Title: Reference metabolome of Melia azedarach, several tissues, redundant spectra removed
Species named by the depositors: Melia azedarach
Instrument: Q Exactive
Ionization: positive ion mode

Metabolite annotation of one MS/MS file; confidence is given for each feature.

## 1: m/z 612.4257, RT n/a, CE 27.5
MZ=612.4255|INT=1000 C37H58NO6+ precursor / MZ=83.0498|INT=388 C5H7O+ / MZ=58.0660|INT=288
MZ=55.0551|INT=100 C4H7+ / MZ=107.0860|INT=94 C8H11+ / MZ=119.0858|INT=86 C9H11+
MZ=95.0861|INT=84 C7H11+ / MZ=121.1014|INT=74 C9H13+ / MZ=93.0704|INT=69 C7H9+
MZ=133.1014|INT=64 C10H13+ / MZ=100.0762|INT=63 / MZ=81.0706|INT=58 C6H9+
MZ=159.1171|INT=57 C12H15+ / MZ=105.0703|INT=56 C8H9+ / MZ=135.1170|INT=55 C10H15+
MZ=145.1012|INT=54 C11H13+ / MZ=67.0551|INT=47 C5H7+ / MZ=535.3793|INT=43 C35H51O4+ (loss of C2H7NO2)
Result: The ion is C37H58NO6+. (p = 0.99)

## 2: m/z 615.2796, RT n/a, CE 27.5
MZ=83.0498|INT=1000 C5H7O+ / MZ=419.1854|INT=794 C26H27O5+ / MZ=55.0551|INT=700 C4H7+
MZ=437.1962|INT=559 C26H29O6+ / MZ=171.1168|INT=459 C13H15+ / MZ=401.1744|INT=402
MZ=183.1173|INT=368 C14H15+ / MZ=105.0705|INT=361 C8H9+ / MZ=157.1015|INT=323 C12H13+
MZ=119.0858|INT=311 C9H11+ / MZ=391.1895|INT=304 / MZ=373.1800|INT=299 C25H25O3+
MZ=213.1271|INT=273 C15H17O+ / MZ=91.0549|INT=267 C7H7+ / MZ=161.0599|INT=257 C10H9O2+
MZ=199.1118|INT=257 C14H15O+ / MZ=185.1322|INT=249 C14H17+ / MZ=133.1013|INT=228 C10H13+
Result: The ion is C33H43O11+. (p = 1.00)

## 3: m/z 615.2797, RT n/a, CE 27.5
MZ=213.1276|INT=1000 C15H17O+ / MZ=105.0704|INT=911 C8H9+ / MZ=171.1170|INT=872 C13H15+
MZ=83.0499|INT=790 C5H7O+ / MZ=161.0599|INT=735 C10H9O2+ / MZ=185.1332|INT=665 C14H17+
MZ=157.1013|INT=653 C12H13+ / MZ=183.1168|INT=598 C14H15+ / MZ=119.0859|INT=584 C9H11+
MZ=91.0549|INT=579 C7H7+ / MZ=199.1118|INT=554 C14H15O+ / MZ=95.0498|INT=518 C6H7O+
MZ=143.0855|INT=517 C11H11+ / MZ=69.0344|INT=486 C4H5O+ / MZ=93.0705|INT=461 C7H9+
MZ=159.0804|INT=424 C11H11O+ / MZ=133.0648|INT=414 C9H9O+ / MZ=133.1016|INT=406 C10H13+
Result: Formula only (level 4): C33H42O11, [M+H]+.

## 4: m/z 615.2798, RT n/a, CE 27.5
MZ=83.0499|INT=1000 C5H7O+ / MZ=419.1856|INT=745 C26H27O5+ / MZ=55.0551|INT=624 C4H7+
MZ=437.1960|INT=622 C26H29O6+ / MZ=171.1168|INT=522 C13H15+ / MZ=105.0702|INT=416 C8H9+
MZ=185.1327|INT=361 C14H17+ / MZ=119.0859|INT=349 C9H11+ / MZ=183.1167|INT=337 C14H15+
MZ=401.1751|INT=308 / MZ=91.0549|INT=278 C7H7+ / MZ=199.1125|INT=277 C14H15O+
MZ=157.1013|INT=268 C12H13+ / MZ=373.1798|INT=266 C25H25O3+ / MZ=213.1272|INT=252 C15H17O+
MZ=131.0856|INT=251 C10H11+ / MZ=161.0596|INT=238 C10H9O2+ / MZ=231.1368|INT=236
Result: The ion is C33H43O11+. (p = 1.00)

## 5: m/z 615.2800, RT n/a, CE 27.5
MZ=83.0498|INT=1000 C5H7O+ / MZ=419.1853|INT=844 C26H27O5+ / MZ=171.1170|INT=689 C13H15+
MZ=55.0551|INT=665 C4H7+ / MZ=437.1949|INT=530 / MZ=185.1324|INT=478 C14H17+
MZ=105.0704|INT=469 C8H9+ / MZ=183.1170|INT=462 C14H15+ / MZ=119.0860|INT=459 C9H11+
MZ=401.1750|INT=401 / MZ=133.1015|INT=357 C10H13+ / MZ=373.1800|INT=356 C25H25O3+
MZ=213.1272|INT=353 C15H17O+ / MZ=157.1012|INT=351 C12H13+ / MZ=515.2281|INT=317 C28H35O9+
MZ=199.1123|INT=315 C14H15O+ / MZ=231.1374|INT=315 / MZ=91.0549|INT=308 C7H7+
Result: The ion is C33H43O11+. (p = 1.00)

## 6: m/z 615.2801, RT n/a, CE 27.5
MZ=83.0499|INT=1000 C5H7O+ / MZ=55.0552|INT=629 C4H7+ / MZ=437.1961|INT=395 C26H29O6+
MZ=419.1854|INT=389 C26H27O5+ / MZ=171.1172|INT=386 C13H15+ / MZ=105.0703|INT=333 C8H9+
MZ=183.1166|INT=316 C14H15+ / MZ=185.1327|INT=299 C14H17+ / MZ=119.0859|INT=286 C9H11+
MZ=213.1279|INT=255 C15H17O+ / MZ=157.1012|INT=234 C12H13+ / MZ=391.1920|INT=208 C25H27O4+
MZ=93.0705|INT=205 C7H9+ / MZ=143.0859|INT=202 C11H11+ / MZ=91.0550|INT=193 C7H7+
MZ=199.1117|INT=184 C14H15O+ / MZ=131.0858|INT=183 C10H11+ / MZ=455.2069|INT=181 C26H31O7+
Result: The ion is C33H43O11+. (p = 1.00)

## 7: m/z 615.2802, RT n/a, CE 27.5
MZ=83.0499|INT=1000 C5H7O+ / MZ=55.0551|INT=592 C4H7+ / MZ=419.1847|INT=305
MZ=171.1168|INT=254 C13H15+ / MZ=437.1952|INT=248 / MZ=455.2069|INT=240 C26H31O7+
MZ=259.1310|INT=238 / MZ=157.1014|INT=213 C12H13+ / MZ=183.1170|INT=211 C14H15+
MZ=105.0704|INT=198 C8H9+ / MZ=391.1915|INT=149 C25H27O4+ / MZ=133.1014|INT=141 C10H13+
MZ=213.1273|INT=141 C15H17O+ / MZ=119.0859|INT=138 C9H11+ / MZ=199.1118|INT=138 C14H15O+
MZ=131.0858|INT=133 C10H11+ / MZ=373.1805|INT=132 C25H25O3+ / MZ=173.0963|INT=131 C12H13O+
Result: The ion is C33H43O11+. (p = 1.00)

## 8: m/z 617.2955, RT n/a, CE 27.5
MZ=83.0499|INT=1000 C5H7O+ / MZ=131.0495|INT=914 C9H7O+ / MZ=55.0551|INT=694 C4H7+
MZ=103.0549|INT=518 C8H7+ / MZ=421.2012|INT=513 C26H29O5+ / MZ=105.0705|INT=449 C8H9+
MZ=439.2114|INT=387 C26H31O6+ / MZ=119.0858|INT=376 C9H11+ / MZ=199.1120|INT=362 C14H15O+
MZ=171.1172|INT=361 C13H15+ / MZ=91.0547|INT=340 C7H7+ / MZ=157.1015|INT=313 C12H13+
MZ=403.1918|INT=295 / MZ=131.0856|INT=279 C10H11+ / MZ=213.1271|INT=275 C15H17O+
MZ=173.0966|INT=260 C12H13O+ / MZ=143.0857|INT=251 C11H11+ / MZ=183.1167|INT=246 C14H15+
Result: Likely formula C33H44O11 ([M+H]+, ion C33H45O11+). (p = 0.93)

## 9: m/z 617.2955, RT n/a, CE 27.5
MZ=83.0499|INT=1000 C5H7O+ / MZ=131.0495|INT=914 C9H7O+ / MZ=55.0551|INT=694 C4H7+
MZ=103.0549|INT=518 C8H7+ / MZ=421.2012|INT=513 C26H29O5+ / MZ=105.0705|INT=449 C8H9+
MZ=439.2114|INT=387 C26H31O6+ / MZ=119.0858|INT=376 C9H11+ / MZ=199.1120|INT=362 C14H15O+
MZ=171.1172|INT=361 C13H15+ / MZ=91.0547|INT=340 C7H7+ / MZ=157.1015|INT=313 C12H13+
MZ=403.1918|INT=295 / MZ=131.0856|INT=279 C10H11+ / MZ=213.1271|INT=275 C15H17O+
MZ=173.0966|INT=260 C12H13O+ / MZ=143.0857|INT=251 C11H11+ / MZ=183.1167|INT=246 C14H15+
Result: Likely formula C33H44O11 ([M+H]+, ion C33H45O11+). (p = 0.93)

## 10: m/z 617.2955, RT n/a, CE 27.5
MZ=131.0493|INT=1000 C9H7O+ / MZ=83.0499|INT=923 C5H7O+ / MZ=55.0551|INT=796 C4H7+
MZ=105.0703|INT=631 C8H9+ / MZ=183.1174|INT=615 C14H15+ / MZ=103.0546|INT=564 C8H7+
MZ=95.0498|INT=522 C6H7O+ / MZ=257.0807|INT=512 C15H13O4+ / MZ=119.0860|INT=502 C9H11+
MZ=171.1169|INT=470 C13H15+ / MZ=91.0548|INT=465 C7H7+ / MZ=157.1010|INT=409 C12H13+
MZ=159.1171|INT=399 C12H15+ / MZ=161.0597|INT=376 C10H9O2+ / MZ=199.1119|INT=376 C14H15O+
MZ=143.0859|INT=363 C11H11+ / MZ=147.0807|INT=361 C10H11O+ / MZ=301.1059|INT=358
Result: Likely formula C33H44O11 ([M+H]+, ion C33H45O11+). (p = 0.91)

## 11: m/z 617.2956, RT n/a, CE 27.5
MZ=439.2117|INT=1000 C26H31O6+ / MZ=83.0499|INT=976 C5H7O+ / MZ=421.2014|INT=870 C26H29O5+
MZ=55.0552|INT=612 C4H7+ / MZ=457.2211|INT=546 / MZ=131.0493|INT=525 C9H7O+
MZ=119.0859|INT=459 C9H11+ / MZ=213.1275|INT=434 C15H17O+ / MZ=105.0704|INT=386 C8H9+
MZ=171.1170|INT=377 C13H15+ / MZ=157.1016|INT=375 C12H13+ / MZ=103.0550|INT=340 C8H7+
MZ=403.1909|INT=336 / MZ=499.2319|INT=336 / MZ=183.1169|INT=297 C14H15+
MZ=199.1117|INT=275 C14H15O+ / MZ=197.1329|INT=267 C15H17+ / MZ=93.0705|INT=266 C7H9+
Result: Likely formula C33H44O11 ([M+H]+, ion C33H45O11+). (p = 0.91)

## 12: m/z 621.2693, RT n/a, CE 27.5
MZ=131.0494|INT=1000 C9H7O+ / MZ=103.0548|INT=460 C8H7+ / MZ=455.2079|INT=203 C26H31O7+
MZ=259.1328|INT=200 C16H19O3+ / MZ=437.1967|INT=168 C26H29O6+ / MZ=159.0807|INT=125 C11H11O+
MZ=201.1276|INT=116 C14H17O+ / MZ=105.0703|INT=115 C8H9+ / MZ=215.1068|INT=108 C14H15O2+
MZ=171.1173|INT=104 C13H15+ / MZ=183.1172|INT=102 C14H15+ / MZ=95.0498|INT=101 C6H7O+
MZ=131.0860|INT=99 C10H11+ / MZ=157.1013|INT=98 C12H13+ / MZ=199.1119|INT=94 C14H15O+
MZ=585.2480|INT=94 C35H37O8+ (loss of 2 H2O) / MZ=295.1539|INT=93 C16H23O5+ / MZ=119.0859|INT=90 C9H11+
Result: The ion is C35H41O10+. (p = 1.00)
